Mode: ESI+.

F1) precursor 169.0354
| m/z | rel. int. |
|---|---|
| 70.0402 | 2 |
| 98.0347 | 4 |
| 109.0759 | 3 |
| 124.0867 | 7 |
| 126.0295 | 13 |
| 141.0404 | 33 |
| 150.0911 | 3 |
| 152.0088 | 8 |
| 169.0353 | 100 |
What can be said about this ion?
C5H4N4O3, seen as [M+H]+. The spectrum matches Uric acid, O=c1[nH]c(=O)c2[nH]c(=O)[nH]c2[nH]1 (MSI level 2). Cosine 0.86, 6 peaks. Observed at 25 s.
Peak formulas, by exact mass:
98.0347 = C3H4N3O+ loss of C2HNO2
126.0295 = C4H4N3O2+ loss of HNCO
141.0404 = C4H5N4O2+ loss of CO
169.0353 = precursor

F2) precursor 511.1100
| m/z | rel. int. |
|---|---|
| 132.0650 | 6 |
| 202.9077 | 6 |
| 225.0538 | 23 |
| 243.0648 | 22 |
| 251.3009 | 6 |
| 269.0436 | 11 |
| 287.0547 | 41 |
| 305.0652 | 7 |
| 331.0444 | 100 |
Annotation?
Unassigned. Observed at 26 s.

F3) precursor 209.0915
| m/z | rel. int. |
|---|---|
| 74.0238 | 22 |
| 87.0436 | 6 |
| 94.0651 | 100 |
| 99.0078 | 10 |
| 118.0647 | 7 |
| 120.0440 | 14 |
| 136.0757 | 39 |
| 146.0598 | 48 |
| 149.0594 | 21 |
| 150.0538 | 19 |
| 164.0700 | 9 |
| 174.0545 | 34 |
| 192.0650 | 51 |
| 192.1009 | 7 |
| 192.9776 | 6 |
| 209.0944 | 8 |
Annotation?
Kynurenine, C10H12N2O3, [M+H]+, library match (level 2). SMILES Nc1ccccc1C(=O)CC(N)C(=O)O. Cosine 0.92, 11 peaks. Observed at 30 s.
Peak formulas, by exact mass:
74.0238 = C2H4NO2+
94.0651 = C6H8N+ from *c1ccccc1N
99.0078 = C4H3O3+
118.0647 = C8H8N+ loss of C2H5NO3
120.0440 = C7H6NO+ from *C(=O)c1ccccc1N
136.0757 = C8H10NO+ from *CC(=O)c1ccccc1N
146.0598 = C9H8NO+ loss of CH5NO2
150.0538 = C8H8NO2+ loss of C2H5NO
164.0700 = C9H10NO2+ loss of CH3NO
174.0545 = C10H8NO2+ loss of H2O + NH3
192.0650 = C10H10NO3+ loss of NH3

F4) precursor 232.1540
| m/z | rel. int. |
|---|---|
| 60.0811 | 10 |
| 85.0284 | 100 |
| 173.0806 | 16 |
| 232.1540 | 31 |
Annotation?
Composition C11H22NO4+; not identified further. (p = 1.00). Observed at 38 s.
Peak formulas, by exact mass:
60.0811 = C3H10N+
85.0284 = C4H5O2+
173.0806 = C8H13O4+ loss of C3H9N
232.1540 = precursor

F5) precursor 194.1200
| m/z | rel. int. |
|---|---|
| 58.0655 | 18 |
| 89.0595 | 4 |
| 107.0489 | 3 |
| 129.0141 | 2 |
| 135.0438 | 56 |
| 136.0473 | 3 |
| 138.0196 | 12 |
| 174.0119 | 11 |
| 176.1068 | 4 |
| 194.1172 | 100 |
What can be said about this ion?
C11H16NO2+; most likely C11H15NO2 as [M+H]+. No structure assigned. (p = 0.91). Observed at 38 s.
Candidates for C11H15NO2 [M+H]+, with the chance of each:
Butyl 4-aminobenzoate, CCCCOC(=O)c1ccc(N)cc1: 0.17
other: 0.83
Peak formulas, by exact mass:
58.0655 = C3H8N+
107.0489 = C7H7O+ loss of C4H9NO
135.0438 = C8H7O2+ loss of C3H9N
176.1068 = C11H14NO+ loss of H2O
194.1172 = precursor

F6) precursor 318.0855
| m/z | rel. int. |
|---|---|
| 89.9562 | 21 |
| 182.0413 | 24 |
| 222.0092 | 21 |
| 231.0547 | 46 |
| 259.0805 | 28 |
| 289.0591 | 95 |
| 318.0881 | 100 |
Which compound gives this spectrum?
No annotation. Observed at 43 s.

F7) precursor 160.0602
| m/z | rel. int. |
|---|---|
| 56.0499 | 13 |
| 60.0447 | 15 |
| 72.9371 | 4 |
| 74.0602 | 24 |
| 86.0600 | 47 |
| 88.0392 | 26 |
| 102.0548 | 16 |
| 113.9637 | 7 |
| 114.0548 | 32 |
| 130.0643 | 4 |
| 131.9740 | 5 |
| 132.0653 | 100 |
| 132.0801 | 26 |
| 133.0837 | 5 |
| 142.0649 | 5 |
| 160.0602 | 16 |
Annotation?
Composition C6H10NO4+; not identified further. Possibly formed in the source. (p = 0.99). Observed at 51 s.
Peak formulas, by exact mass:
56.0499 = C3H6N+
60.0447 = C2H6NO+
74.0602 = C3H8NO+ loss of C3H2O3
86.0600 = C4H8NO+ loss of C2H2O3
88.0392 = C3H6NO2+ loss of C3H4O2
102.0548 = C4H8NO2+ loss of C2H2O2
114.0548 = C5H8NO2+ loss of CH2O2
132.0653 = C5H10NO3+ loss of CO
160.0602 = precursor

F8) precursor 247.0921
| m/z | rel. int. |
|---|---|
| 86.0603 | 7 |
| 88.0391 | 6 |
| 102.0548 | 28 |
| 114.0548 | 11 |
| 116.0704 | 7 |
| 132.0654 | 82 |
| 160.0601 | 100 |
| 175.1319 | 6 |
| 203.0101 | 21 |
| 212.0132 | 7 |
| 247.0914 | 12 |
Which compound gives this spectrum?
Composition C9H15N2O6+; not identified further. Class: Carboxylic acids and derivatives. (p = 1.00). Observed at 52 s.
Candidates, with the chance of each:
O=C(O)CN(CO)CCN(CC(=O)O)CC(=O)O as [M+H-H2O]+: 0.17
C=[N+](CCN(CC(=O)O)CC(=O)O)CC(=O)O as [M]+: 0.06
other: 0.77
Peak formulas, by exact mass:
86.0603 = C4H8NO+
88.0391 = C3H6NO2+
102.0548 = C4H8NO2+
114.0548 = C5H8NO2+
116.0704 = C5H10NO2+
132.0654 = C5H10NO3+
160.0601 = C6H10NO4+ loss of C3H5NO2
247.0914 = precursor

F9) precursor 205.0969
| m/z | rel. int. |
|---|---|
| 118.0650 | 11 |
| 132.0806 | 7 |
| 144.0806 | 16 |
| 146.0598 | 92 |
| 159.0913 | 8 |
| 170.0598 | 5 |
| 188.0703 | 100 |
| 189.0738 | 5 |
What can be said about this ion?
C11H12N2O2, seen as [M+H]+. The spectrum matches Tryptophan, NC(Cc1c[nH]c2ccccc12)C(=O)O (MSI level 2). Ambiguous: O=C(O)CNCc1c[nH]c2ccccc12 fits too. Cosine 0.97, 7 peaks. Observed at 52 s.
Peak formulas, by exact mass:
118.0650 = C8H8N+ loss of C3H5NO2
132.0806 = C9H10N+ loss of C2H3NO2
144.0806 = C10H10N+ loss of CH3NO2
146.0598 = C9H8NO+ loss of C2H5NO
159.0913 = C10H11N2+ loss of CH2O2
170.0598 = C11H8NO+ loss of H2O + NH3
188.0703 = C11H10NO2+ loss of NH3

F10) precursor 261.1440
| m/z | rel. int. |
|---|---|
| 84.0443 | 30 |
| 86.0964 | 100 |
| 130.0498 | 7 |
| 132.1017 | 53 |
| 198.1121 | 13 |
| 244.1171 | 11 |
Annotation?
Level 2: gamma-Glutamylleucine | C11H20N2O5 | [M+H]+ | CC(C)CC(N=C(O)CCC(N)C(=O)O)C(=O)O A positional isomer or stereoisomer could give the same spectrum. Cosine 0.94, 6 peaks. Observed at 62 s.
Peak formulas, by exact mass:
84.0443 = C4H6NO+
86.0964 = C5H12N+
130.0498 = C5H8NO3+
132.1017 = C6H14NO2+
198.1121 = C10H16NO3+ loss of CH5NO2
244.1171 = C11H18NO5+ loss of NH3

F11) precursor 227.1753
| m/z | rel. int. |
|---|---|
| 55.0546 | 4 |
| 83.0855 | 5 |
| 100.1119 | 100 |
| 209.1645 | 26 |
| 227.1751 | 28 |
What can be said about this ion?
Composition C12H23N2O2+; not identified further. (p = 1.00). Observed at 70 s.
Peak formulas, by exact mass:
55.0546 = C4H7+
83.0855 = C6H11+
100.1119 = C6H14N+
209.1645 = C12H21N2O+ loss of H2O
227.1751 = precursor

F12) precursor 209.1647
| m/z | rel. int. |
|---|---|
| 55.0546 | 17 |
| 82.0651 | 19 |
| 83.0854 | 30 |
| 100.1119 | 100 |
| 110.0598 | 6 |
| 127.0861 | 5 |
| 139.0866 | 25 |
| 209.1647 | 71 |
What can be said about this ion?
Composition C12H21N2O+; not identified further. (p = 1.00). Observed at 72 s.
Peak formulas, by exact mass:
55.0546 = C4H7+
82.0651 = C5H8N+
83.0854 = C6H11+
100.1119 = C6H14N+
110.0598 = C6H8NO+ loss of C6H13N
127.0861 = C6H11N2O+ loss of C6H10
139.0866 = C7H11N2O+ loss of C5H10
209.1647 = precursor

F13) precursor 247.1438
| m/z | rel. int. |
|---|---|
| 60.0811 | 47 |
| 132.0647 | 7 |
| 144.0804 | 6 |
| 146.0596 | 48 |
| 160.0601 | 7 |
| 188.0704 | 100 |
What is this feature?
Composition C14H19N2O2+; not identified further. (p = 1.00). Observed at 81 s.
Peak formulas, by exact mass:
60.0811 = C3H10N+
144.0804 = C10H10N+
146.0596 = C9H8NO+
188.0704 = C11H10NO2+ loss of C3H9N

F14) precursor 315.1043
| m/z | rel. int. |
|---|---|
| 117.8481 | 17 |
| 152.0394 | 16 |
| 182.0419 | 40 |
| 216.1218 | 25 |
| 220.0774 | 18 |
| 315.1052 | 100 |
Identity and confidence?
Unknown. Observed at 86 s.

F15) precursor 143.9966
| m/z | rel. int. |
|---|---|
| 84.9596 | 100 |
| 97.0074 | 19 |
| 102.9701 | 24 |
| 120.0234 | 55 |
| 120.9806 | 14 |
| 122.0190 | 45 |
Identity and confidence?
Unassigned. Observed at 102 s.

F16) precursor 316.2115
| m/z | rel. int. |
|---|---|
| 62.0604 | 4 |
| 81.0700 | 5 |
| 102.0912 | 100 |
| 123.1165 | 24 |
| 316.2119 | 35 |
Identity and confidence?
C16H30NO5+; most likely C16H29NO5 as [M+H]+. No structure assigned. (p = 0.90). Observed at 122 s.
Candidates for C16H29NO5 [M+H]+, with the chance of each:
COC(=O)CCC(=O)OCCN1C(C)(C)CC(O)CC1(C)C: 0.11
CC1(C)CC(OC(=O)CCCC(=O)O)CC(C)(C)N1CCO (in silico): 0.03
COC(=O)CCC(=O)OC1CC(C)(C)N(CCO)C(C)(C)C1 (in silico): 0.03
other: 0.83
Peak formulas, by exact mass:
62.0604 = C2H8NO+
81.0700 = C6H9+
102.0912 = C5H12NO+
123.1165 = C9H15+
316.2119 = precursor

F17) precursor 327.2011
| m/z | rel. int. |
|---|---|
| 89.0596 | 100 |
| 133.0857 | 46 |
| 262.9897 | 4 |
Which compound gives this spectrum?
C14H30O8, seen as [M+H]+; assigned to heptaethylene glycol, OCCOCCOCCOCCOCCOCCOCCO. Class: Organooxygen compounds. (p = 0.95). Observed at 133 s.
Candidates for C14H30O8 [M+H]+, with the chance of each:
heptaethylene glycol, OCCOCCOCCOCCOCCOCCOCCO: 0.95
other: 0.05
Peak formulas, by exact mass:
89.0596 = C4H9O2+ from *CCOCCO
133.0857 = C6H13O3+ from *CCOCCOCCO

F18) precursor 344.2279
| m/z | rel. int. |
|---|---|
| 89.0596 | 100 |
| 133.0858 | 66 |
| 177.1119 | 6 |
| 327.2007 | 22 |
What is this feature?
C14H30O8, seen as [M+NH4]+; assigned to heptaethylene glycol, OCCOCCOCCOCCOCCOCCOCCO. (p = 0.95). Observed at 134 s.
Candidates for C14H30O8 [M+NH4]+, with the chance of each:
heptaethylene glycol, OCCOCCOCCOCCOCCOCCOCCO: 0.95
other: 0.05
Peak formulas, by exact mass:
89.0596 = C4H9O2+ from *CCOCCO
133.0858 = C6H13O3+ from *CCOCCOCCO
177.1119 = C8H17O4+ from *CCOCCOCCOCCO
327.2007 = C14H31O8+ loss of NH3

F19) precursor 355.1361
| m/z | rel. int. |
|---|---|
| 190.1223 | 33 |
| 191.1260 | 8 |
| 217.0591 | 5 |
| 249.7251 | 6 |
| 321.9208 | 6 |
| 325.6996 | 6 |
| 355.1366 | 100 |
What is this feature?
No confident match or formula. Observed at 139 s.

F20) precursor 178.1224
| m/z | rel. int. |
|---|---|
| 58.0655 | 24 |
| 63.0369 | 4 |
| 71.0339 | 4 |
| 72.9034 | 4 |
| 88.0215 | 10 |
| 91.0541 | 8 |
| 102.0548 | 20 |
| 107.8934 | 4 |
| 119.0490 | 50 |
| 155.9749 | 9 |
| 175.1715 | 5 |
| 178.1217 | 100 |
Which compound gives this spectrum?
Composition C11H16NO+; not identified further. (p = 1.00). Observed at 144 s.
Candidates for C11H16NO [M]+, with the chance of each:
(2-formylphenyl)methyl-trimethylazanium, C[N+](C)(C)Cc1ccccc1C=O: 0.29
trimethyl(phenacyl)azanium, C[N+](C)(C)CC(=O)c1ccccc1: 0.17
trimethyl-(4-methylbenzoyl)azanium, Cc1ccc(C(=O)[N+](C)(C)C)cc1: 0.06
[(E)-2-(4-hydroxyphenyl)ethenyl]-trimethylazanium, C[N+](C)(C)C=Cc1ccc(O)cc1: 0.05
(3-formylphenyl)methyl-trimethylazanium, C[N+](C)(C)Cc1cccc(C=O)c1: 0.05
other: 0.38
Peak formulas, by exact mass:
58.0655 = C3H8N+
91.0541 = C7H7+ loss of C4H9NO
119.0490 = C8H7O+ loss of C3H9N
178.1217 = precursor

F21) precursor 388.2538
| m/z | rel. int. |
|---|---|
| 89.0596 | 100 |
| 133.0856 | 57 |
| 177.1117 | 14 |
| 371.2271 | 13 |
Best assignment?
C16H34O9, seen as [M+NH4]+; assigned to Octaethylene glycol, OCCOCCOCCOCCOCCOCCOCCOCCO. Class: Organooxygen compounds. (p = 0.90). Observed at 147 s.
Candidates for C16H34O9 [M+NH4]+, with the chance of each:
Octaethylene glycol, OCCOCCOCCOCCOCCOCCOCCOCCO: 0.90
other: 0.10
Peak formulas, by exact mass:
89.0596 = C4H9O2+ from *CCOCCO
133.0856 = C6H13O3+ from *CCOCCOCCO
177.1117 = C8H17O4+ from *CCOCCOCCOCCO
371.2271 = C16H35O9+ loss of NH3

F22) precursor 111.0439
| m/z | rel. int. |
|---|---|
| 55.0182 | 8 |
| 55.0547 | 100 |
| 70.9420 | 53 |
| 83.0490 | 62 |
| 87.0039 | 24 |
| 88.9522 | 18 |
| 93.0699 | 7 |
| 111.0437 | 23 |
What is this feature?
Composition C6H7O2+; not identified further. (p = 1.00). Observed at 162 s.
Peak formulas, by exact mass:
55.0182 = C3H3O+ loss of C3H4O
55.0547 = C4H7+ loss of C2O2
83.0490 = C5H7O+ loss of CO
111.0437 = precursor

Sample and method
Species: Homo sapiens
MS platform: Q Exactive
Preparation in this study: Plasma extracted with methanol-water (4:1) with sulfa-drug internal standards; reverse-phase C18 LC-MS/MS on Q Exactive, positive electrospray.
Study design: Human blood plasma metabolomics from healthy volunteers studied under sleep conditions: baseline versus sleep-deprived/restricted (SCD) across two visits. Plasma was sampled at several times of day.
Extract: methanol-water (4:1)
Sampling clock time: 17:20
Clinical group: sleep deprivation
Material: blood plasma
Time: Visit1
Method: C18 positive mode Q Exactive
Title: ONR Primary - Human-Plasma
Keywords: GNPS, metabolomics, sleep, humans
